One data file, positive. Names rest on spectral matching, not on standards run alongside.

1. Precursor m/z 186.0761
{60.0451 [6%] [C2H6NO+]  84.0450 [6%] [C4H6NO+]  84.9602 [10%]  96.0449 [12%] [C5H6NO+]  97.0289 [5%] [C5H5O2+]  98.0605 [19%] [C5H8NO+]  109.0287 [5%] [C6H5O2+]  126.0551 [39%] [C6H8NO2+]  127.0392 [7%] [C6H7O3+]  138.0550 [100%] [C7H8NO2+]  144.0655 [55%] [C6H10NO3+]  144.9582 [7%]  145.0077 [5%]  162.9683 [6%]  163.0182 [11%]  168.0655 [24%] [C8H10NO3+]  168.1019 [7%]  186.0760 [42%] [precursor]}
-> The ion is C8H12NO4+. Class: Organooxygen compounds. Retention 54 s.

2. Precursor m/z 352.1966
{70.0658 [13%] [C4H8N+]  72.0814 [14%] [C4H10N+]  74.0607 [36%] [C3H8NO+]  84.0813 [10%] [C5H10N+]  85.0290 [11%] [C4H5O2+]  86.0970 [13%] [C5H12N+]  88.0762 [31%] [C4H10NO+]  98.0605 [28%] [C5H8NO+]  100.0762 [11%] [C5H10NO+]  112.0760 [16%] [C6H10NO+]  118.0865 [38%] [C5H12NO2+]  132.1020 [17%] [C6H14NO2+]  136.0757 [11%] [C8H10NO+]  142.0863 [21%] [C7H12NO2+]  156.1019 [10%] [C8H14NO2+]  160.0968 [71%] [C7H14NO3+]  174.1125 [100%] [C8H16NO3+]  320.1703 [21%] [C14H26NO7+]}
-> Ion C15H30NO8+, likely [M+H]+ of C15H29NO8; structure open. Class: Organooxygen compounds. Retention 55 s.

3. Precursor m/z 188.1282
{57.0706 [13%] [C4H9+]  60.0452 [12%] [C2H6NO+]  83.0497 [14%] [C5H7O+]  84.0450 [19%] [C4H6NO+]  85.0290 [12%] [C4H5O2+]  110.0604 [11%] [C6H8NO+]  111.0444 [30%] [C6H7O2+]  112.0760 [39%] [C6H10NO+]  126.0551 [22%] [C6H8NO2+]  128.0708 [44%] [C6H10NO2+]  130.0864 [100%] [C6H12NO2+]  146.0812 [9%] [C6H12NO3+]  156.0362 [10%]  165.0067 [17%]  165.0447 [22%]  170.0812 [32%]  170.1176 [19%] [C9H16NO2+]  188.1283 [48%] [precursor]}
-> Ion C9H18NO3+, likely [M+H]+ of C9H17NO3; structure open. Retention 57 s.
Chance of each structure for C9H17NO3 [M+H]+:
CC(=O)CC(C)NCCCC(=O)O, p=0.35
CC(=O)CC(C)NC(C)(C)C(=O)O, p=0.11
none of these, p=0.54

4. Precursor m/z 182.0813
{79.0218 [13%]  112.9671 [9%]  119.0494 [13%] [C8H7O+]  123.0443 [27%] [C7H7O2+]  130.9776 [5%]  134.0144 [4%]  136.0757 [100%] [C8H10NO+]  139.9879 [17%]  140.9616 [4%]  140.9958 [9%]  147.0441 [17%] [C9H7O2+]  150.0274 [10%]  158.9723 [6%]  159.0067 [32%]  164.0706 [6%] [C9H10NO2+]  164.1071 [9%]  165.0547 [62%] [C9H9O3+]  182.0814 [25%] [precursor]}
-> Ion C9H12NO3+, likely [M+H]+ of C9H11NO3; structure open. Retention 57 s.
Chance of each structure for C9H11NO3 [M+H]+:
Tyrosine, NC(Cc1ccc(O)cc1)C(=O)O, p=0.34
o-Tyrosine, NC(Cc1ccccc1O)C(=O)O, p=0.05
3-Hydroxyphenylalanine, NC(Cc1cccc(O)c1)C(=O)O, p=0.04
none of these, p=0.57

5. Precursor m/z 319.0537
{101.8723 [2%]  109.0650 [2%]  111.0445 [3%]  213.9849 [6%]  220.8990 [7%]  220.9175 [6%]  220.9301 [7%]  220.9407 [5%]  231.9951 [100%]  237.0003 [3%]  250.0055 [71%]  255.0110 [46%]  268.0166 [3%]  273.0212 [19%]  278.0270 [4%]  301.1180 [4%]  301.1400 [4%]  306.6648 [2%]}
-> No annotation. Retention 59 s.

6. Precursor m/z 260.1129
{136.0757 [4%] [C8H10NO+]  152.0706 [10%] [C8H10NO2+]  154.0863 [5%] [C8H12NO2+]  160.0969 [6%] [C7H14NO3+]  182.0816 [9%] [C9H12NO3+]  186.0763 [3%] [C8H12NO4+]  200.0917 [4%] [C9H14NO4+]  210.0762 [3%] [C10H12NO4+]  212.0920 [3%] [C10H14NO4+]  214.1073 [21%] [C10H16NO4+]  220.8864 [3%]  220.9037 [7%]  220.9185 [4%]  220.9295 [4%]  224.0919 [8%] [C11H14NO4+]  236.9493 [3%]  242.1019 [4%] [C11H16NO5+]  260.1131 [100%] [precursor]}
-> Ion C11H18NO6+, likely [M+H]+ of C11H17NO6; structure open. Class: Carboxylic acids and derivatives. Retention 60 s.

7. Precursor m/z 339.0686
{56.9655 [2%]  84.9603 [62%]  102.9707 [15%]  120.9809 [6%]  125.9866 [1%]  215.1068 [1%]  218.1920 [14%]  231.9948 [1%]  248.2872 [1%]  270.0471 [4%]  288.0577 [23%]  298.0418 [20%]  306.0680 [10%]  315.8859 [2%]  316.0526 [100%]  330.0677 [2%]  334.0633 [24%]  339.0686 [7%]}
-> Unknown. Retention 63 s.

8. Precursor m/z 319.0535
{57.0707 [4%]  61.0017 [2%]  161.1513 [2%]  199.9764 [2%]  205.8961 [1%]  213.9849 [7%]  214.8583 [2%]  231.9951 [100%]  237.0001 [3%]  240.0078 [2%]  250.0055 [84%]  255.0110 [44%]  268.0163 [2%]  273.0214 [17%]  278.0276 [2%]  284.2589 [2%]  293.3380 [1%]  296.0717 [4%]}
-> No annotation. Retention 64 s.

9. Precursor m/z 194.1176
{58.0659 [1%] [C3H8N+]  84.0813 [1%] [C5H10N+]  86.0970 [3%] [C5H12N+]  121.0888 [2%] [C8H11N+•]  135.0441 [2%] [C8H7O2+]  144.1020 [1%] [C7H14NO2+]  147.1168 [1%]  148.0618 [1%]  153.0407 [1%]  161.1285 [1%]  162.0913 [1%] [C10H12NO+]  176.0568 [1%]  176.0705 [1%]  176.1069 [2%] [C11H14NO+]  194.1176 [100%] [precursor]}
-> Ion C11H16NO2+, likely [M+H]+ of C11H15NO2; structure open. Retention 73 s.

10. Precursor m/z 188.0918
{57.0707 [76%] [C4H9+]  60.0452 [18%] [C2H6NO+]  83.0498 [18%] [C5H7O+]  84.0450 [54%] [C4H6NO+]  85.0290 [20%] [C4H5O2+]  110.0604 [19%] [C6H8NO+]  111.0444 [54%] [C6H7O2+]  112.0760 [36%] [C6H10NO+]  126.0551 [51%] [C6H8NO2+]  128.0707 [74%] [C6H10NO2+]  130.0864 [97%] [C6H12NO2+]  137.0147 [19%]  153.0910 [19%]  165.0456 [54%]  170.0812 [48%] [C8H12NO3+]  170.1176 [27%]  174.0511 [29%]  188.0917 [100%] [precursor]}
-> The ion is C8H14NO4+. Retention 74 s.

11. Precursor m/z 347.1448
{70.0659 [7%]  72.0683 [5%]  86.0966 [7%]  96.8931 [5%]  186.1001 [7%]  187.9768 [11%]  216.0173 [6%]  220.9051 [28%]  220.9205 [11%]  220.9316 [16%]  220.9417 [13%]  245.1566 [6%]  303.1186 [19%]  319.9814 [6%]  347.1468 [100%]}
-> Unknown. Retention 74 s.

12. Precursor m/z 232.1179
{60.0451 [12%] [C2H6NO+]  85.0289 [11%] [C4H5O2+]  95.0496 [20%] [C6H7O+]  98.0605 [50%] [C5H8NO+]  111.0444 [42%] [C6H7O2+]  113.0599 [22%] [C6H9O2+]  123.0442 [12%] [C7H7O2+]  140.0706 [79%] [C7H10NO2+]  141.0546 [31%] [C7H9O3+]  154.0862 [12%] [C8H12NO2+]  155.0702 [19%] [C8H11O3+]  158.0812 [8%] [C7H12NO3+]  172.0968 [26%] [C8H14NO3+]  173.0809 [6%] [C8H13O4+]  182.0813 [19%] [C9H12NO3+]  200.0916 [18%] [C9H14NO4+]  214.1074 [16%] [C10H16NO4+]  232.1179 [100%] [precursor]}
-> The ion is C10H18NO5+. Retention 82 s.

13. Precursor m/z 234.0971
{139.0387 [3%]  140.0706 [7%] [C7H10NO2+]  152.0707 [6%] [C8H10NO2+]  156.0656 [3%]  164.0706 [3%]  168.0656 [18%] [C8H10NO3+]  170.0816 [2%]  180.0653 [3%]  182.0814 [4%]  184.0609 [2%]  186.0761 [100%] [C8H12NO4+]  187.0838 [3%]  188.0920 [2%]  192.0511 [3%]  200.0917 [65%]  216.0869 [7%] [C9H14NO5+]  217.0947 [3%]  234.0971 [58%] [precursor]}
-> Ion C9H16NO6+, likely [M+H]+ of C9H15NO6; structure open. Retention 86 s.

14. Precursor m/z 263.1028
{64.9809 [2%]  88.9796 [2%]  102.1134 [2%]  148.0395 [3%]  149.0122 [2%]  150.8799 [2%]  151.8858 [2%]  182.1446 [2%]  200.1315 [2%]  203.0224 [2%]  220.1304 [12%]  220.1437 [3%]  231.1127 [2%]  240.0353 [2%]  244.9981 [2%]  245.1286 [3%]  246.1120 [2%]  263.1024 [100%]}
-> Not annotated. Retention 90 s.

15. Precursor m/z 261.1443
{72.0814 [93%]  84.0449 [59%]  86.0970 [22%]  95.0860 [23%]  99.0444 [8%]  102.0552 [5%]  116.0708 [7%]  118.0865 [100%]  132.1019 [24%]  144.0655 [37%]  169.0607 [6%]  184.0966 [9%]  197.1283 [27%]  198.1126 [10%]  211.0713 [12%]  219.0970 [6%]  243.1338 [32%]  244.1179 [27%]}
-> No confident match or formula. Retention 95 s.

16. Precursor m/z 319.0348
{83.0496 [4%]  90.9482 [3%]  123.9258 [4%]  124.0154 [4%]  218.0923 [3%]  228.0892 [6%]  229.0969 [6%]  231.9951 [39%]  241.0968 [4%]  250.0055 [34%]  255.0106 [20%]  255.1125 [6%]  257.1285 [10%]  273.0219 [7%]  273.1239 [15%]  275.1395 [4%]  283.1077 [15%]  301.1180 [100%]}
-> No annotation. Retention 99 s.

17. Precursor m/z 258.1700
{58.0659 [33%] [C3H8N+]  70.0656 [2%] [C4H8N+]  81.0703 [2%] [C6H9+]  84.0813 [5%] [C5H10N+]  86.0969 [4%] [C5H12N+]  98.0602 [1%] [C5H8NO+]  123.1171 [12%] [C9H15+]  140.1432 [3%] [C9H18N+]  142.1227 [4%] [C8H16NO+]  155.9829 [1%]  184.1334 [2%] [C10H18NO2+]  189.8511 [1%]  198.1131 [1%]  222.1129 [2%]  226.1802 [5%]  240.1229 [3%]  240.1593 [3%] [C13H22NO3+]  258.1701 [100%] [precursor]}
-> Ion C13H24NO4+, likely [M+H]+ of C13H23NO4; structure open. Retention 100 s.
Chance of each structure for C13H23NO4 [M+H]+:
4-oxo-4-(2,2,6,6-tetramethylpiperidin-4-yl)oxybutanoic acid, CC1(C)CC(OC(=O)CCC(=O)O)CC(C)(C)N1, p=0.39
COC(=O)CC(=O)OC1CC(C)(C)NC(C)(C)C1, p=0.07
none of these, p=0.54

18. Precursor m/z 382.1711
{60.0452 [12%] [C2H6NO+]  83.0498 [7%] [C5H7O+]  84.0451 [13%] [C4H6NO+]  86.0969 [7%] [C5H12N+]  96.0449 [9%] [C5H6NO+]  98.0605 [12%] [C5H8NO+]  126.0552 [49%] [C6H8NO2+]  138.0549 [100%] [C7H8NO2+]  144.0656 [52%] [C6H10NO3+]  168.0656 [39%] [C8H10NO3+]  186.0761 [67%] [C8H12NO4+]  200.0921 [11%] [C9H14NO4+]  204.0867 [82%] [C8H14NO5+]  218.1022 [8%] [C9H16NO5+]  220.9030 [14%]  220.9325 [10%]  220.9425 [9%]  332.1342 [9%] [C14H22NO8+]}
-> Ion C15H28NO10+, likely [M+H]+ of C15H27NO10; structure open. Class: Organooxygen compounds. Retention 100 s.

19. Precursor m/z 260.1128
{96.0812 [4%] [C6H10N+]  122.0602 [2%] [C7H8NO+]  136.0757 [3%] [C8H10NO+]  152.0705 [12%] [C8H10NO2+]  154.0862 [6%] [C8H12NO2+]  160.0969 [7%] [C7H14NO3+]  164.0708 [2%] [C9H10NO2+]  182.0814 [9%] [C9H12NO3+]  186.0760 [3%] [C8H12NO4+]  200.0919 [5%] [C9H14NO4+]  210.0763 [3%] [C10H12NO4+]  212.0916 [3%] [C10H14NO4+]  214.1073 [23%] [C10H16NO4+]  217.1415 [5%]  217.1549 [4%]  224.0916 [7%] [C11H14NO4+]  242.1031 [4%] [C11H16NO5+]  260.1132 [100%] [precursor]}
-> Ion C11H18NO6+, likely [M+H]+ of C11H17NO6; structure open. Class: Carboxylic acids and derivatives. Retention 101 s.

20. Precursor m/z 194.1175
{108.9610 [3%]  111.9687 [2%]  129.9790 [1%]  134.0600 [2%] [C8H8NO+]  134.0964 [2%] [C9H12N+]  135.0439 [5%] [C8H7O2+]  136.0756 [1%] [C8H10NO+]  148.0759 [4%] [C9H10NO+]  148.1120 [4%] [C10H14N+]  152.1069 [1%] [C9H14NO+]  162.0361 [1%]  162.0914 [7%] [C10H12NO+]  166.0863 [2%] [C9H12NO2+]  170.9732 [2%]  171.0417 [1%]  176.0706 [8%]  176.1069 [26%] [C11H14NO+]  194.1176 [100%] [precursor]}
-> The ion is C11H16NO2+. Retention 102 s.

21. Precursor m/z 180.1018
{56.9655 [14%]  57.0706 [1%]  97.9918 [7%]  116.0021 [7%]  116.9722 [1%]  120.0810 [35%] [C8H10N+]  121.0887 [1%]  133.1391 [1%]  134.0125 [1%]  134.0602 [1%]  138.0914 [5%] [C8H12NO+]  139.9877 [1%]  152.0705 [1%]  152.1069 [1%]  162.0550 [1%]  162.0914 [2%] [C10H12NO+]  162.1277 [2%]  180.1019 [100%] [precursor]}
-> Ion C10H14NO2+, likely [M+H]+ of C10H13NO2; structure open. Retention 102 s.

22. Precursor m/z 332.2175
{72.0794 [8%]  72.0815 [55%] [C4H10N+]  84.0447 [7%] [C4H6NO+]  84.0813 [5%] [C5H10N+]  86.0970 [100%] [C5H12N+]  120.0661 [5%] [C4H10NO3+]  127.1358 [5%]  162.0759 [6%] [C6H12NO4+]  185.1649 [96%] [C10H21N2O+]  191.1175 [8%]  201.1236 [7%] [C9H17N2O3+]  213.1599 [48%] [C11H21N2O2+]  215.1394 [11%] [C10H19N2O3+]  219.0988 [6%] [C8H15N2O5+]  274.2639 [5%]  288.1707 [6%]  314.2086 [10%] [C15H28N3O4+]  332.2221 [12%] [precursor]}
-> Ion C15H30N3O5+, likely [M+H]+ of C15H29N3O5; structure open. Retention 103 s.
Chance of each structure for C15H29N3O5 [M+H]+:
Leu-Val-Thr, CC(C)CC(N)C(=O)NC(C(=O)NC(C(=O)O)C(C)O)C(C)C, p=0.09
Val-Leu-Thr, CC(C)CC(NC(=O)C(N)C(C)C)C(=O)NC(C(=O)O)C(C)O, p=0.05
Ile-Val-Thr, CCC(C)C(N)C(=O)NC(C(=O)NC(C(=O)O)C(C)O)C(C)C, p=0.04
none of these, p=0.82

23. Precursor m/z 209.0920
{57.0706 [4%]  74.0243 [12%] [C2H4NO2+]  94.0656 [100%] [C6H8N+]  99.0081 [8%] [C4H3O3+]  118.0653 [8%] [C8H8N+]  120.0446 [17%] [C7H6NO+]  136.0757 [45%] [C8H10NO+]  146.0600 [51%] [C9H8NO+]  149.0599 [4%]  150.0550 [28%] [C8H8NO2+]  163.0865 [13%] [C9H11N2O+]  164.0705 [10%] [C9H10NO2+]  166.1225 [4%]  167.0815 [7%]  174.0551 [29%] [C10H8NO2+]  191.0812 [5%]  192.0654 [93%] [C10H10NO3+]  209.0915 [29%] [precursor]}
-> C10H12N2O3, seen as [M+H]+. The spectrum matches Kynurenine, Nc1ccccc1C(=O)CC(N)C(=O)O (MSI level 2). Compound class: Organic oxygen compounds / Organooxygen compounds. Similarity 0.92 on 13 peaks. Retention 103 s.

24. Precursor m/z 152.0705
{87.0446 [1%] [C4H7O2+]  88.0047 [4%]  88.0479 [3%]  97.0100 [2%]  101.0255 [1%]  106.0654 [1%] [C7H8N+]  107.0495 [3%] [C7H7O+]  107.0769 [1%]  110.0603 [5%] [C6H8NO+]  111.0203 [1%]  115.9641 [1%]  124.0758 [12%] [C7H10NO+]  129.0198 [2%]  134.0601 [8%] [C8H8NO+]  134.0964 [1%]  135.0804 [1%]  137.0471 [1%]  152.0705 [100%] [precursor]}
-> The ion is C8H10NO2+. Retention 103 s.
Chance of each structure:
pyridoxine, Cc1ncc(CO)c(CO)c1O as [M+H-H2O]+, p=0.30
4,5,6,7-tetrahydroisoindole-1,3-dione, O=C1NC(=O)C2=C1CCCC2 as [M+H]+, p=0.06
none of these, p=0.64

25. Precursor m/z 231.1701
{55.0550 [4%] [C4H7+]  72.0814 [93%] [C4H10N+]  86.0970 [100%] [C5H12N+]  118.0865 [4%]  132.1020 [9%] [C6H14NO2+]  141.0003 [2%]  158.0270 [2%]  185.1648 [8%] [C10H21N2O+]  214.0891 [2%]  231.1699 [22%] [precursor]}
-> [M+H]+ of ValylIsoleucine (C11H22N2O3); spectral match. CCC(C)C(NC(=O)C(N)C(C)C)C(=O)O Could also be Leucylvaline (CC(C)CC(N)C(=O)NC(C(=O)O)C(C)C). (Organic acids and derivatives > Carboxylic acids and derivatives). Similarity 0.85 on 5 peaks. Retention 104 s.

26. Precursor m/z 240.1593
{82.0656 [3%] [C5H8N+]  99.0444 [3%] [C5H7O2+]  110.0603 [2%] [C6H8NO+]  112.0758 [4%] [C6H10NO+]  139.0863 [2%]  150.0912 [3%] [C9H12NO+]  180.1018 [3%] [C10H14NO2+]  194.0806 [2%]  194.1175 [2%] [C11H16NO2+]  195.1488 [4%]  204.1014 [2%]  204.1380 [2%] [C13H18NO+]  220.8642 [10%]  222.0757 [5%]  222.1126 [7%]  222.1230 [2%]  222.1484 [11%] [C13H20NO2+]  240.1591 [100%] [precursor]}
-> The ion is C13H22NO3+. Retention 105 s.
Chance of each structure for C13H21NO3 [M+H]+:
isoetharine, CCC(NC(C)C)C(O)c1ccc(O)c(O)c1, p=0.17
none of these, p=0.83

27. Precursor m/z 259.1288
{70.0658 [24%] [C4H8N+]  84.0449 [8%] [C4H6NO+]  130.0500 [4%]  130.0863 [100%] [C6H12NO2+]  213.1236 [2%]  242.1021 [18%] [C11H16NO5+]  259.1290 [14%] [precursor]}
-> Ion C11H19N2O5+, likely [M+H]+ of C11H18N2O5; structure open. Class: Carboxylic acids and derivatives. Retention 107 s.
Chance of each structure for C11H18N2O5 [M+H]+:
COC(=O)C1CCCN1C(=O)CCC(N)C(=O)O (in silico), p=0.14
none of these, p=0.86

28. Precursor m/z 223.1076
{120.0810 [100%] [C8H10N+ phenylalanine immonium]  131.0491 [1%] [C9H7O+]  149.0235 [2%]  149.0593 [2%] [C9H9O2+]  166.0862 [93%] [C9H12NO2+]  177.1022 [42%] [C10H13N2O+]  179.0811 [5%]  205.0968 [4%] [C11H13N2O2+]  205.1332 [1%]  206.1176 [1%]  223.1072 [41%] [precursor]}
-> Neutral formula C11H14N2O3 ([M+H]+); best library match Glycyl-L-phenylalanine, SMILES NCC(=O)NC(Cc1ccccc1)C(=O)O. (Organic acids and derivatives / Carboxylic acids and derivatives). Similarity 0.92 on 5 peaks. Retention 109 s.

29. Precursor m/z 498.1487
{57.0342 [17%] [C3H5O+]  67.8905 [6%]  75.0447 [22%] [C3H7O2+]  77.0082 [4%]  85.0289 [5%] [C4H5O2+]  93.0551 [100%] [C3H9O3+]  107.9112 [4%]  127.0388 [7%] [C6H7O3+]  160.0966 [6%] [C7H14NO3+]  191.0007 [18%] [C6H7O5S+]  209.0115 [7%] [C6H9O6S+]  227.0218 [8%] [C6H11O7S+]  265.0374 [16%]  319.0689 [29%] [C9H19O10S+]  330.7603 [5%]  486.9118 [5%]}
-> Ion C15H32NO15S+, likely [M+NH4]+ of C15H28O15S; structure open. Class: Glycerolipids. Retention 110 s.

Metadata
Species named by the depositors: Synechococcus and Environmental
Instrument: Q-Exactive HF
Preparation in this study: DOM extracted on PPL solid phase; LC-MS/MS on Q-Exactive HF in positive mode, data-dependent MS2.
Method: Q-Exactive HF, positive mode, MS2
Data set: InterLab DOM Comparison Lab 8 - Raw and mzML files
